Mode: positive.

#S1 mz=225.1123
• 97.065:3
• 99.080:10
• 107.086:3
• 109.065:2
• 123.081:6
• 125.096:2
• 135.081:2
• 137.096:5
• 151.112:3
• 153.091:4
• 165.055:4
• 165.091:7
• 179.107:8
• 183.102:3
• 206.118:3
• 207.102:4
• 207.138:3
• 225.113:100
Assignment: C12H17O4+; most likely C12H16O4 as [M+H]+. No structure assigned. (p = 0.96). Observed at 3.8 min.
Fragment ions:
- m/z 225.113 C12H17O4+ (precursor)
- m/z 207.102 C12H15O3+ (loss of H2O)
- m/z 183.102 C10H15O3+ (loss of C2H2O)
- m/z 179.107 C11H15O2+ (loss of CH2O2)
- m/z 165.091 C10H13O2+ (loss of C2H4O2)
- m/z 165.055 C9H9O3+ (loss of C3H8O)
- m/z 153.091 C9H13O2+ (loss of C3H4O2)
- m/z 151.112 C10H15O+ (loss of C2H2O3)
- m/z 137.096 C9H13O+ (loss of C3H4O3)
- m/z 135.081 C9H11O+ (loss of C3H6O3)
- m/z 125.096 C8H13O+ (loss of C4H4O3)
- m/z 123.081 C8H11O+ (loss of C4H6O3)
- m/z 109.065 C7H9O+ (loss of C5H8O3)
- m/z 107.086 C8H11+ (loss of C4H6O4)
- m/z 99.080 C6H11O+ (loss of C6H6O3)
- m/z 97.065 C6H9O+ (loss of C6H8O3)

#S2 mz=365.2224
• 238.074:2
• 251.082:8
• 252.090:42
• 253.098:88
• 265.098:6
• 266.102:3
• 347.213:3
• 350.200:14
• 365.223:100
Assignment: C23H29N2O2+; most likely C23H28N2O2 as [M+H]+. No structure assigned. Likely class: Anthracenes. (p = 1.00). Observed at 9.7 min.
Structure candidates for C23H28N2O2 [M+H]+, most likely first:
- 1-(methylamino)-4-(octylamino)anthracene-9,10-dione, CCCCCCCCNc1ccc(NC)c2c1C(=O)c1ccccc1C2=O 0.48
- 1-(2-ethylhexylamino)-4-(methylamino)anthracene-9,10-dione, CCCCC(CC)CNc1ccc(NC)c2c1C(=O)c1ccccc1C2=O 0.03
- something else 0.49
Fragment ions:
- m/z 365.223 C23H29N2O2+ (precursor)
- m/z 350.200 C22H26N2O2+•
- m/z 265.098 C16H13N2O2+ (loss of C7H16)
- m/z 253.098 C15H13N2O2+ (loss of C8H16)
- m/z 252.090 C15H12N2O2+•
- m/z 251.082 C15H11N2O2+ (loss of C8H18)

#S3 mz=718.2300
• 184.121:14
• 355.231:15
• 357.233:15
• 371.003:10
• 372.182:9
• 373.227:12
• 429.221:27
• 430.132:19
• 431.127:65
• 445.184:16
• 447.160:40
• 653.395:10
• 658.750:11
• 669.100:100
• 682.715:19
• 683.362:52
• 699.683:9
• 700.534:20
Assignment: Unassigned. Observed at 15.6 min.

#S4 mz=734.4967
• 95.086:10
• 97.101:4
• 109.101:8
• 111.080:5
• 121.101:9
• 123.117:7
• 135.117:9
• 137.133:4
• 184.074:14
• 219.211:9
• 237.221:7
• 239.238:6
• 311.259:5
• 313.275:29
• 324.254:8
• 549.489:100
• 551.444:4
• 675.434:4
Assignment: C38H73NO10P+; most likely C38H72NO10P as [M+H]+. No structure assigned. Likely class: Glycerophospholipids. (p = 0.99). Observed at 15.9 min.
Fragment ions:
- m/z 549.489 C35H65O4+ (loss of C3H8NO6P)
- m/z 324.254 C19H34NO3+
- m/z 313.275 C19H37O3+
- m/z 311.259 C19H35O3+
- m/z 239.238 C16H31O+
- m/z 237.221 C16H29O+
- m/z 219.211 C16H27+
- m/z 184.074 C5H15NO4P+
- m/z 135.117 C10H15+
- m/z 123.117 C9H15+
- m/z 121.101 C9H13+
- m/z 111.080 C7H11O+
- m/z 109.101 C8H13+
- m/z 97.101 C7H13+
- m/z 95.086 C7H11+

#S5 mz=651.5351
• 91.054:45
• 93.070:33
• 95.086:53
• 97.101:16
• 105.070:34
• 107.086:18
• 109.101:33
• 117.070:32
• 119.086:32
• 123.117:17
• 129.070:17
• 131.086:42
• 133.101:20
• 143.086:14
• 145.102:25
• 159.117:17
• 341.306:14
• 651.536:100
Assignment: Ion formula C43H71O4+; adduct and structure open. Likely class: Glycerolipids. (p = 0.97). Observed at 17.0 min.
Fragment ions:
- m/z 651.536 C43H71O4+ (precursor)
- m/z 341.306 C21H41O3+
- m/z 159.117 C12H15+
- m/z 145.102 C11H13+
- m/z 143.086 C11H11+
- m/z 133.101 C10H13+
- m/z 131.086 C10H11+
- m/z 129.070 C10H9+
- m/z 123.117 C9H15+
- m/z 119.086 C9H11+
- m/z 117.070 C9H9+
- m/z 109.101 C8H13+
- m/z 107.086 C8H11+
- m/z 105.070 C8H9+
- m/z 97.101 C7H13+
- m/z 95.086 C7H11+
- m/z 93.070 C7H9+
- m/z 91.054 C7H7+

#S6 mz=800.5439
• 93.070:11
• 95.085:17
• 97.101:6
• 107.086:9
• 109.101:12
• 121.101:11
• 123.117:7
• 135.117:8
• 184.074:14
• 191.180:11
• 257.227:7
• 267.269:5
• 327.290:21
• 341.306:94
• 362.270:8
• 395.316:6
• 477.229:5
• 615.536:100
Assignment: [M+H]+ of PS 37:3, C43H78NO10P (rule-based lipid annotation). Observed at 18.0 min.
Fragment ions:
- m/z 615.536 C40H71O4+ (loss of C3H8NO6P)
- m/z 395.316 C24H43O4+
- m/z 362.270 C22H36NO3+
- m/z 341.306 C21H41O3+
- m/z 327.290 C20H39O3+
- m/z 267.269 C18H35O+
- m/z 257.227 C19H29+
- m/z 191.180 C14H23+
- m/z 135.117 C10H15+
- m/z 123.117 C9H15+
- m/z 121.101 C9H13+
- m/z 109.101 C8H13+
- m/z 107.086 C8H11+
- m/z 97.101 C7H13+
- m/z 95.085 C7H11+
- m/z 93.070 C7H9+

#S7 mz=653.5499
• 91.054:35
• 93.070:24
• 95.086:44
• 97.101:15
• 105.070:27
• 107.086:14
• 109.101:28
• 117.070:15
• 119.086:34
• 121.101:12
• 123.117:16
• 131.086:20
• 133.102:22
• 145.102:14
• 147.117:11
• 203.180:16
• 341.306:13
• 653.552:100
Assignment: Ion formula C43H73O4+; adduct and structure open. Likely class: Glycerolipids. (p = 0.98). Observed at 18.3 min.
Fragment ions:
- m/z 653.552 C43H73O4+ (precursor)
- m/z 341.306 C21H41O3+
- m/z 203.180 C15H23+
- m/z 147.117 C11H15+
- m/z 145.102 C11H13+
- m/z 133.102 C10H13+
- m/z 131.086 C10H11+
- m/z 123.117 C9H15+
- m/z 121.101 C9H13+
- m/z 119.086 C9H11+
- m/z 117.070 C9H9+
- m/z 109.101 C8H13+
- m/z 107.086 C8H11+
- m/z 105.070 C8H9+
- m/z 97.101 C7H13+
- m/z 95.086 C7H11+
- m/z 93.070 C7H9+
- m/z 91.054 C7H7+

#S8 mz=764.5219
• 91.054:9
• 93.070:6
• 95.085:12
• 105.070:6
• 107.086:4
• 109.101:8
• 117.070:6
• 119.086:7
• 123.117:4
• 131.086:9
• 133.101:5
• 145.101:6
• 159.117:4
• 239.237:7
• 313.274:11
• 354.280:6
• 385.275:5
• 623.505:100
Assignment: phosphatidylethanolamine; PE 38:6; C43H74NO8P; [M+H]+. Observed at 19.0 min.
Fragment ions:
- m/z 623.505 C41H67O4+ (loss of C2H8NO4P)
- m/z 385.275 C25H37O3+
- m/z 354.280 C24H36NO+
- m/z 313.274 C19H37O3+
- m/z 239.237 C16H31O+
- m/z 159.117 C12H15+
- m/z 145.101 C11H13+
- m/z 133.101 C10H13+
- m/z 131.086 C10H11+
- m/z 123.117 C9H15+
- m/z 119.086 C9H11+
- m/z 117.070 C9H9+
- m/z 109.101 C8H13+
- m/z 105.070 C8H9+
- m/z 95.085 C7H11+
- m/z 93.070 C7H9+
- m/z 91.054 C7H7+

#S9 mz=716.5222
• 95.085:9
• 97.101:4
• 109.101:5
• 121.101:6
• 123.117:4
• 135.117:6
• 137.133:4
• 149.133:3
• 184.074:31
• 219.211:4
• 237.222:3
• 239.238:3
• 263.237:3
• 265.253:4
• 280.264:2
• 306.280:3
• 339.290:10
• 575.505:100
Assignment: Ion formula C39H75NO8P+; adduct and structure open. (p = 1.00). Observed at 19.7 min.
Fragment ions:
- m/z 575.505 C37H67O4+ (loss of C2H8NO4P)
- m/z 339.290 C21H39O3+
- m/z 265.253 C18H33O+
- m/z 219.211 C16H27+
- m/z 184.074 C5H15NO4P+
- m/z 135.117 C10H15+
- m/z 121.101 C9H13+
- m/z 109.101 C8H13+
- m/z 95.085 C7H11+

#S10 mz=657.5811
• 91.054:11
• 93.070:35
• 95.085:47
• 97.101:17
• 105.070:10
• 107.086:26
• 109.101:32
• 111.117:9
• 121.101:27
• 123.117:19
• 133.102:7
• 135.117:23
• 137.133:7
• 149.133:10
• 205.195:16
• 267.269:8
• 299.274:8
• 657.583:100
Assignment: C43H77O4+; most likely C43H78O5 as [M+H-H2O]+. No structure assigned. Likely class: Glycerolipids. (p = 0.93). Observed at 19.9 min.
Fragment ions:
- m/z 657.583 C43H77O4+ (precursor)
- m/z 299.274 C22H35+
- m/z 267.269 C18H35O+
- m/z 205.195 C15H25+
- m/z 149.133 C11H17+
- m/z 137.133 C10H17+
- m/z 135.117 C10H15+
- m/z 133.102 C10H13+
- m/z 123.117 C9H15+
- m/z 121.101 C9H13+
- m/z 111.117 C8H15+
- m/z 109.101 C8H13+
- m/z 107.086 C8H11+
- m/z 105.070 C8H9+
- m/z 97.101 C7H13+
- m/z 95.085 C7H11+
- m/z 93.070 C7H9+
- m/z 91.054 C7H7+

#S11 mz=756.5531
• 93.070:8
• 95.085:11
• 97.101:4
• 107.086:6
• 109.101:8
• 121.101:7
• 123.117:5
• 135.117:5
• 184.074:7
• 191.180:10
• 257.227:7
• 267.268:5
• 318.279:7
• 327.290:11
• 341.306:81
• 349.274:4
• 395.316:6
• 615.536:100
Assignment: Ion formula C42H79NO8P+; adduct and structure open. (p = 1.00). Observed at 21.8 min.
Fragment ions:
- m/z 615.536 C40H71O4+ (loss of C2H8NO4P)
- m/z 395.316 C24H43O4+
- m/z 341.306 C21H41O3+
- m/z 327.290 C20H39O3+
- m/z 318.279 C21H36NO+
- m/z 267.268 C18H35O+
- m/z 257.227 C19H29+
- m/z 191.180 C14H23+
- m/z 184.074 C5H15NO4P+
- m/z 135.117 C10H15+
- m/z 123.117 C9H15+
- m/z 121.101 C9H13+
- m/z 109.101 C8H13+
- m/z 107.086 C8H11+
- m/z 95.085 C7H11+
- m/z 93.070 C7H9+

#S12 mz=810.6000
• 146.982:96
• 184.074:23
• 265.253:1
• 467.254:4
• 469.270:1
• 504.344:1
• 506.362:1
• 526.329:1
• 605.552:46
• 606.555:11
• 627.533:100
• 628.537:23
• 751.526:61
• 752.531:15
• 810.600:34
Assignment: Ion formula C44H86NNaO8P+; adduct and structure open. Likely class: Glycerophospholipids. (p = 0.94). Observed at 22.2 min.
Fragment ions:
- m/z 810.600 C44H86NNaO8P+ (precursor)
- m/z 751.526 C41H77NaO8P+ (loss of C3H9N)
- m/z 605.552 C39H73O4+
- m/z 467.254 C23H41NaO6P+
- m/z 146.982 C2H5NaO4P+

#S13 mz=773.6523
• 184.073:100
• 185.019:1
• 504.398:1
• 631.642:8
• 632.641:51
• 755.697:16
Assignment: Ion formula C44H90N2O6P+; adduct and structure open. Likely class: Organic phosphoric acids and derivatives. (p = 0.99). Observed at 22.9 min.
Fragment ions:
- m/z 631.642 C43H83O2+ (loss of CH7N2O4P)
- m/z 184.073 C5H15NO4P+

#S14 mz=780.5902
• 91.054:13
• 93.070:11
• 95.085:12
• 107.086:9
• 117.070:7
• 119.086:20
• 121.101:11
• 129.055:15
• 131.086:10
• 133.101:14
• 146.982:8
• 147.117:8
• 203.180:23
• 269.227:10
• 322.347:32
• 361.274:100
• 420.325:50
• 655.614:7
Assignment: Ion formula C45H83NO7P+; adduct and structure open. Likely class: Glycerophospholipids. (p = 1.00). Observed at 23.3 min.
Fragment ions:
- m/z 420.325 C22H47NO4P+
- m/z 361.274 C23H37O3+
- m/z 322.347 C22H44N+
- m/z 269.227 C20H29+
- m/z 203.180 C15H23+
- m/z 147.117 C11H15+
- m/z 133.101 C10H13+
- m/z 131.086 C10H11+
- m/z 129.055 C6H9O3+
- m/z 121.101 C9H13+
- m/z 119.086 C9H11+
- m/z 117.070 C9H9+
- m/z 107.086 C8H11+
- m/z 95.085 C7H11+
- m/z 93.070 C7H9+
- m/z 91.054 C7H7+

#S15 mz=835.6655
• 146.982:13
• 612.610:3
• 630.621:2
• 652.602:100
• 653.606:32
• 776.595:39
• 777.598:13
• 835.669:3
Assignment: C47H93N2NaO6P+; most likely C47H93N2O6P as [M+Na]+. No structure assigned. Likely class: Sphingolipids. (p = 0.95). Observed at 23.3 min.
Fragment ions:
- m/z 835.669 C47H93N2NaO6P+ (precursor)
- m/z 776.595 C44H84NNaO6P+ (loss of C3H9N)
- m/z 146.982 C2H5NaO4P+

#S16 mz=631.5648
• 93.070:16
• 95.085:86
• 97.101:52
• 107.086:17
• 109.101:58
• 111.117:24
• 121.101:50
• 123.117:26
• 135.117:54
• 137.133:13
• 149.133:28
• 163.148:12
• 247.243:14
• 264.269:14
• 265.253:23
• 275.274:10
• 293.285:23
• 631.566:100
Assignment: Ion formula probably C41H75O4+. Observed at 24.4 min.
Fragment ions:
- m/z 631.566 C41H75O4+ (precursor)
- m/z 293.285 C20H37O+
- m/z 275.274 C20H35+
- m/z 265.253 C18H33O+
- m/z 247.243 C18H31+
- m/z 163.148 C12H19+
- m/z 149.133 C11H17+
- m/z 137.133 C10H17+
- m/z 135.117 C10H15+
- m/z 123.117 C9H15+
- m/z 121.101 C9H13+
- m/z 111.117 C8H15+
- m/z 109.101 C8H13+
- m/z 107.086 C8H11+
- m/z 97.101 C7H13+
- m/z 95.085 C7H11+
- m/z 93.070 C7H9+

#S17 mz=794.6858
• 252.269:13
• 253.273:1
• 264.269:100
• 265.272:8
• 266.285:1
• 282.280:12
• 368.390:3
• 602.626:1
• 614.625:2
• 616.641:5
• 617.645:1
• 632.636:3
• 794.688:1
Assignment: C48H92NO7+; most likely C48H93NO8 as [M+H-H2O]+. No structure assigned. Likely class: Sphingolipids. (p = 0.99). Observed at 24.6 min.
Fragment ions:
- m/z 794.688 C48H92NO7+ (precursor)
- m/z 616.641 C42H82NO+ (loss of C6H10O6)
- m/z 282.280 C18H36NO+
- m/z 264.269 C18H34N+
- m/z 252.269 C17H34N+

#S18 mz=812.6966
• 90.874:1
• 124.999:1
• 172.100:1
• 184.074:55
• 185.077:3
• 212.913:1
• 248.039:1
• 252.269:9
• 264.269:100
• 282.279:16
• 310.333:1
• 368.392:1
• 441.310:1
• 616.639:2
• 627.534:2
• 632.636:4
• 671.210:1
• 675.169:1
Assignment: Level 3: HexCer 18:1;O2/24:0 | C48H93NO8 | [M+H]+. Observed at 24.6 min.
Fragment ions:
- m/z 282.279 C18H36NO+
- m/z 264.269 C18H34N+
- m/z 252.269 C17H34N+

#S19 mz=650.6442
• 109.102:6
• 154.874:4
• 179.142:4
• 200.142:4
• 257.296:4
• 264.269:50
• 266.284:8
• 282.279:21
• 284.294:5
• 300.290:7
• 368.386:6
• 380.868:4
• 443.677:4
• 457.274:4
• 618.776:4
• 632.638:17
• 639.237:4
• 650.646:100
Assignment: ceramide; Cer 18:1;O2/24:0; C42H83NO3; [M+H]+. Observed at 25.4 min.
Fragment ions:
- m/z 650.646 C42H84NO3+ (precursor)
- m/z 300.290 C18H38NO2+
- m/z 282.279 C18H36NO+
- m/z 266.284 C18H36N+
- m/z 264.269 C18H34N+
- m/z 109.102 C8H13+

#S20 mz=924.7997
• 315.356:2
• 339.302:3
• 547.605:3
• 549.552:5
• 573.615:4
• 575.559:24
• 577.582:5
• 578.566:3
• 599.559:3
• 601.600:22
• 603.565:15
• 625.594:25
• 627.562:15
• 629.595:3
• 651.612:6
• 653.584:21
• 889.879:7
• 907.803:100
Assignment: Ion formula C59H106NO6+; adduct and structure open. Likely class: Glycerolipids. (p = 0.90). Observed at 27.6 min.
Fragment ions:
- m/z 907.803 C59H105NO5+•
- m/z 625.594 C43H77O2+

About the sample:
Organism or sample type: Homo sapiens
Mass spectrometer: LTQ Orbitrap Velos
Study design: Human hepatocarcinoma cells (Huh7) were infected with Ebola virus or mock-treated and sampled over a 0-72 h time course for lipidomics. The design compares infected cells with time-matched mock controls.
Sample metadata: material: hepatocarcinoma cell line cells; time: 72 h; method: lipidomics LC-MS/MS positive mode, LTQ Orbitrap Velos; extract: chloroform/methanol lipid phase (MPLEx); treatment: Ebola virus infection
Dataset: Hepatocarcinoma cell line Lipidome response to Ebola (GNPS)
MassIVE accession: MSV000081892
